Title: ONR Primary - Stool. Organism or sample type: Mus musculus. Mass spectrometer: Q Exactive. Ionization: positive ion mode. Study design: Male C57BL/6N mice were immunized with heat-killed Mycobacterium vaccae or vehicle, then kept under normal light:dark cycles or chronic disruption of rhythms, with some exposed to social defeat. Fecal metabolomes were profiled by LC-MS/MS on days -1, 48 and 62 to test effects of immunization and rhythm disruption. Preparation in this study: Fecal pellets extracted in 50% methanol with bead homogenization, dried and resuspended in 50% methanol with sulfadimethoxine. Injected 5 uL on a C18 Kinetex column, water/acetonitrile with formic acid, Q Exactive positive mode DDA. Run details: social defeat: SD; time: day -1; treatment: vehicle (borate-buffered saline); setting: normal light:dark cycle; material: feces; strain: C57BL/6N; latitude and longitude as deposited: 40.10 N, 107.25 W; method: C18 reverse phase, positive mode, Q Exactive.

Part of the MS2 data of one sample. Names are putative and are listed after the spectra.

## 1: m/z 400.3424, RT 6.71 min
85.0285,100 <C4H5O2+>; 400.3422,31 <C23H46NO4+ (precursor)>; 60.0812,12 <C3H10N+>; 341.2687,5 <C20H37O4+>
## 2: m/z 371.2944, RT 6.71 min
371.2952,100 <C25H39O2+ (precursor)>; 109.1015,27 <C8H13+>; 81.0699,26 <C6H9+>; 95.0857,26 <C7H11+>; 135.1169,24 <C10H15+>; 149.1326,23 <C11H17+>; 215.1797,19 <C16H23+>; 161.1330,19 <C12H17+>
147.1170,15 <C11H15+>; 133.1014,13 <C10H13+>; 119.0856,9 <C9H11+>; 261.1852,8 <C17H25O2+>; 83.0857,8 <C6H11+>; 121.1012,8 <C9H13+>; 275.2010,7 <C18H27O2+>; 235.1684,7 <C15H23O2+>
107.0855,7 <C8H11+>; 175.1483,6 <C13H19+>; 289.2172,6 <C19H29O2+>; 105.0699,6 <C8H9+>; 173.1323,6 <C13H17+>; 145.1018,6 <C11H13+>; 93.0704,5 <C7H9+>; 115.0750,5 <C6H11O2+>
203.1799,5 <C15H23+>; 339.2733,5; 123.1159,5 <C9H15+>; 229.1954,5 <C17H25+>
## 3: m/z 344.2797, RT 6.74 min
76.0396,100 <C2H6NO2+>; 326.2690,17 <C19H36NO3+>; 97.1013,15 <C7H13+>; 81.0701,7 <C6H9+>; 69.0702,7 <C5H9+>; 121.1014,6 <C9H13+>; 83.0858,6 <C6H11+>; 95.0852,5 <C7H11+>
67.0545,5 <C5H7+>; 135.1173,5 <C10H15+>; 57.0704,5 <C4H9+>; 107.0856,4 <C8H11+>
## 4: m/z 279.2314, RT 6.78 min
279.2327,100 <C18H31O2+ (precursor)>; 95.0857,83 <C7H11+>; 81.0702,60 <C6H9+>; 121.1016,46 <C9H13+>; 109.1013,42 <C8H13+>; 67.0546,40 <C5H7+>; 80.9480,27; 123.1168,25 <C9H15+>
93.0701,24 <C7H9+>; 135.1166,13 <C10H15+>; 79.0545,12 <C6H7+>; 69.0702,11 <C5H9+>; 261.2213,9 <C18H29O+>; 107.0854,9 <C8H11+>; 83.0855,8 <C6H11+>; 147.1171,8 <C11H15+>
149.1330,8 <C11H17+>; 139.1115,8 <C9H15O+>; 55.0550,8 <C4H7+>; 97.1011,8 <C7H13+>; 232.9354,7; 97.0654,7 <C6H9O+>; 131.0855,6 <C10H11+>; 161.1326,6 <C12H17+>
125.0589,6 <C7H9O2+>; 129.0748,5; 64.9424,5; 57.0854,5
## 5: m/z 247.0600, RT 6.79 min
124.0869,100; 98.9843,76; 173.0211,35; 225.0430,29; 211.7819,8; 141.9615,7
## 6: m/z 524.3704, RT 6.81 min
184.0735,100 <C5H15NO4P+>; 104.1070,83 <C5H14NO+>; 86.0966,21 <C5H12N+>; 124.9999,8 <C2H6O4P+>; 524.3749,7 <C26H55NO7P+ (precursor)>; 60.0813,6 <C3H10N+>; 506.3593,5 <C26H53NO6P+>
## 7: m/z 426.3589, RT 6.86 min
85.0286,100 <C4H5O2+>; 426.3581,35 <C25H48NO4+ (precursor)>; 60.0813,13 <C3H10N+>
## 8: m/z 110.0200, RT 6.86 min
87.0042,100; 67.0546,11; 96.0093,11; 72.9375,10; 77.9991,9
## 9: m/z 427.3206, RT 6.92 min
151.0755,100 <C9H11O2+>; 191.1065,26 <C12H15O2+>; 85.0285,21 <C4H5O2+>; 135.1166,12 <C10H15+>; 205.1223,10 <C13H17O2+>; 109.1012,7 <C8H13+>; 95.0858,6 <C7H11+>; 177.0910,6 <C11H13O2+>
## 10: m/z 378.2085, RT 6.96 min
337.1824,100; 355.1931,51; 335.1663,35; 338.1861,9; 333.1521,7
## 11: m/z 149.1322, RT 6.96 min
149.1326,100 <C11H17+ (precursor)>; 93.0699,67 <C7H9+>; 107.0856,51 <C8H11+>; 81.0700,32 <C6H9+>; 121.1012,28 <C9H13+>; 79.0544,16 <C6H7+>; 67.0546,9 <C5H7+>; 69.0701,9 <C5H9+>
95.0856,5 <C7H11+>; 91.0541,4 <C7H7+>; 55.0547,4 <C4H7+>; 121.0284,4; 108.0888,3
## 12: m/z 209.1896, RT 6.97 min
209.1903,100 <C14H25O+ (precursor)>; 191.1791,67 <C14H23+>; 69.0702,61 <C5H9+>; 95.0856,49 <C7H11+>; 135.1169,47 <C10H15+>; 97.1012,46 <C7H13+>; 121.1007,38 <C9H13+>; 81.0701,35 <C6H9+>
55.0547,30 <C4H7+>; 109.1012,29 <C8H13+>; 83.0856,27 <C6H11+>; 107.0855,26 <C8H11+>; 97.0648,21 <C6H9O+>; 149.1326,21 <C11H17+>; 93.0697,13 <C7H9+>; 67.0547,12 <C5H7+>
111.1170,11 <C8H15+>; 123.1170,10 <C9H15+>; 111.0803,9 <C7H11O+>; 57.0340,9 <C3H5O+>; 57.0704,8 <C4H9+>; 83.0494,7 <C5H7O+>; 71.0495,7 <C4H7O+>; 91.9102,6
134.0765,5; 117.9598,5; 103.0033,5
## 13: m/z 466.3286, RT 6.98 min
294.3151,100 <C20H40N+>; 312.3256,42 <C20H42NO+>; 448.3186,15 <C23H47NO5P+>; 466.3313,13 <C23H49NO6P+ (precursor)>; 84.0809,11 <C5H10N+>; 295.3184,11; 155.0105,5 <C3H8O5P+>; 313.3283,4
## 14: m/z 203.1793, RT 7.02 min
203.1795,100 <C15H23+ (precursor)>; 147.1167,43 <C11H15+>; 95.0856,37 <C7H11+>; 161.1327,24 <C12H17+>; 133.1011,24 <C10H13+>; 105.0699,24 <C8H9+>; 107.0857,21 <C8H11+>; 111.9681,19
119.0856,17 <C9H11+>; 109.1011,17 <C8H13+>; 121.1012,16 <C9H13+>; 159.1166,16 <C12H15+>; 81.0701,15 <C6H9+>; 93.0695,6 <C7H9+>; 161.0966,5; 67.0547,5 <C5H7+>
107.9066,4; 97.1012,4 <C7H13+>; 67.8854,3
## 15: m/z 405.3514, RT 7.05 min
405.3515,100 <C30H45+ (precursor)>; 109.1012,39 <C8H13+>; 201.1635,36 <C15H21+>; 95.0855,32 <C7H11+>; 133.1010,20 <C10H13+>; 135.1166,16 <C10H15+>; 159.1167,16 <C12H15+>; 81.0700,16 <C6H9+>
199.1483,15 <C15H19+>; 203.1799,15 <C15H23+>; 121.1013,15 <C9H13+>; 187.1479,15 <C14H19+>; 213.1636,14 <C16H21+>; 123.1168,14 <C9H15+>; 215.1798,13 <C16H23+>; 145.1011,13 <C11H13+>
173.1328,13 <C13H17+>; 281.2256,12 <C21H29+>; 107.0854,12 <C8H11+>; 189.1641,11 <C14H21+>; 227.1794,11 <C17H23+>; 177.1638,11 <C13H21+>; 185.1326,10 <C14H17+>; 163.1482,10 <C12H19+>
267.2111,10 <C20H27+>; 175.1484,6 <C13H19+>; 93.0700,6 <C7H9+>; 229.1951,6 <C17H25+>
## 16: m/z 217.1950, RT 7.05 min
217.1953,100 <C16H25+ (precursor)>; 161.1325,41 <C12H17+>; 109.1012,35 <C8H13+>; 95.0855,31 <C7H11+>; 147.1167,25 <C11H15+>; 121.1012,21 <C9H13+>; 107.0855,21 <C8H11+>; 133.1012,20 <C10H13+>
119.0854,19 <C9H11+>; 123.1167,17 <C9H15+>; 81.0701,15 <C6H9+>; 105.0700,15 <C8H9+>; 175.1483,11 <C13H19+>; 135.1171,10 <C10H15+>; 93.0699,7 <C7H9+>; 80.9481,6
159.1167,6 <C12H15+>; 199.1479,6; 69.0703,6 <C5H9+>; 189.1641,6 <C14H21+>; 83.0855,4 <C6H11+>; 67.0546,3 <C5H7+>; 149.1323,2 <C11H17+>; 91.0539,2 <C7H7+>
55.0546,2 <C4H7+>; 137.1327,2 <C10H17+>
## 17: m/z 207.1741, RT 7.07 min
149.1325,100 <C11H17+>; 189.1637,49 <C14H21+>; 207.1743,38 <C14H23O+ (precursor)>; 95.0855,25 <C7H11+>; 119.0856,23 <C9H11+>; 147.1167,21 <C11H15+>; 107.0856,19 <C8H11+>; 81.0700,18 <C6H9+>
93.0698,17 <C7H9+>; 133.1012,15 <C10H13+>; 105.0699,14 <C8H9+>; 109.1010,12 <C8H13+>; 121.1010,12 <C9H13+>; 161.1325,7 <C12H17+>; 135.1167,7 <C10H15+>; 111.0803,6 <C7H11O+>
84.9598,6; 115.9644,5
## 18: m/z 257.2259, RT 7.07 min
257.2262,100 <C19H29+ (precursor)>; 95.0856,16 <C7H11+>; 187.1478,12 <C14H19+>; 107.0856,12 <C8H11+>; 201.1641,12 <C15H21+>; 161.1322,11 <C12H17+>; 173.1321,11 <C13H17+>; 147.1170,10 <C11H15+>
109.1014,10 <C8H13+>; 121.1010,6 <C9H13+>; 149.1331,6 <C11H17+>; 81.0702,5 <C6H9+>; 135.1167,5 <C10H15+>; 145.1018,4 <C11H13+>; 119.0856,4 <C9H11+>; 123.1168,4 <C9H15+>
93.0699,4 <C7H9+>; 153.0413,3; 175.1489,3 <C13H19+>; 141.9758,3; 78.9135,2
## 19: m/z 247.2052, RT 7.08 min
229.1951,100 <C17H25+>; 247.2058,43 <C17H27O+ (precursor)>; 124.0869,17; 189.1638,15 <C14H21+>; 133.1014,14 <C10H13+>; 95.0857,12 <C7H11+>; 173.1327,11 <C13H17+>; 121.1015,11 <C9H13+>
107.0855,10 <C8H11+>; 135.1168,9 <C10H15+>; 159.1169,7 <C12H15+>; 109.1012,7 <C8H13+>; 93.0699,6 <C7H9+>; 81.0701,5 <C6H9+>; 119.0854,5 <C9H11+>; 187.1481,5 <C14H19+>
145.1011,4 <C11H13+>
## 20: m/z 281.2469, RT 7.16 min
81.0701,100 <C6H9+>; 67.0546,52 <C5H7+>; 71.0860,48 <C5H11+>; 57.0703,39 <C4H9+>; 95.0855,33 <C7H11+>; 109.1012,32 <C8H13+>; 281.2469,31 <C18H33O2+ (precursor)>; 141.1276,29 <C9H17O+>
123.1167,27 <C9H15+>; 107.0856,14 <C8H11+>; 79.0543,14 <C6H7+>; 83.0858,13 <C6H11+>; 109.0283,12; 133.1012,10 <C10H13+>; 82.9451,10; 245.2257,10 <C18H29+>
69.0702,10 <C5H9+>; 55.0547,9 <C4H7+>; 85.0651,9 <C5H9O+>; 91.0546,8 <C7H7+>; 231.2297,7; 95.1001,7

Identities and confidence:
1 (400.3424): Composition C23H46NO4+; not identified further.
2 (371.2944): Composition C25H39O2+; not identified further. Likely class: Steroids and steroid derivatives.
3 (344.2797): Composition C19H38NO4+; not identified further. Likely class: Carboxylic acids and derivatives. Confidence 1.00.
4 (279.2314): Composition C18H31O2+; not identified further. Confidence 1.00.
5 (247.0600): No confident match or formula.
6 (524.3704): [M+H]+ of LPC 18:0, C26H54NO7P (rule-based lipid annotation).
7 (426.3589): Composition C25H48NO4+; not identified further.
8 (110.0200): Unassigned.
9 (427.3206): Composition C28H43O3+; not identified further. Confidence 1.00.
10 (378.2085): Not annotated.
11 (149.1322): Composition C11H17+; not identified further.
12 (209.1896): Composition C14H25O+; not identified further. Confidence 1.00.
13 (466.3286): C23H49NO6P+; most likely C23H48NO6P as [M+H]+. No structure assigned.
Possible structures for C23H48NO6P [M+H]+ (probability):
- CCCCCCCCC=CCCCCCCCCNCCOP(=O)(O)OCC(O)CO (in silico) 9%
- none of these 91%
14 (203.1793): Composition C15H23+; not identified further. Confidence 1.00.
15 (405.3514): Composition C30H45+; not identified further.
16 (217.1950): Composition C16H25+; not identified further. Confidence 1.00.
17 (207.1741): Composition C14H23O+; not identified further. Confidence 1.00.
Possible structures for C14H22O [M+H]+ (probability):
- alpha-Irone, CC(=O)C=CC1C(C)=CCC(C)C1(C)C 10%
- none of these 90%
18 (257.2259): Composition C19H29+; not identified further. Confidence 1.00.
19 (247.2052): Composition C17H27O+; not identified further. Confidence 1.00.
Possible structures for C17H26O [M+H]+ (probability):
- CC(=O)CC1(C)C2CC3(CC=C2C)C(C)CCC13 13%
- CCC=CCC=CCC=CCC=CCCC(C)=O (in silico) 3%
- none of these 84%
20 (281.2469): Composition C18H33O2+; not identified further. Likely class: Fatty Acyls. Confidence 1.00.
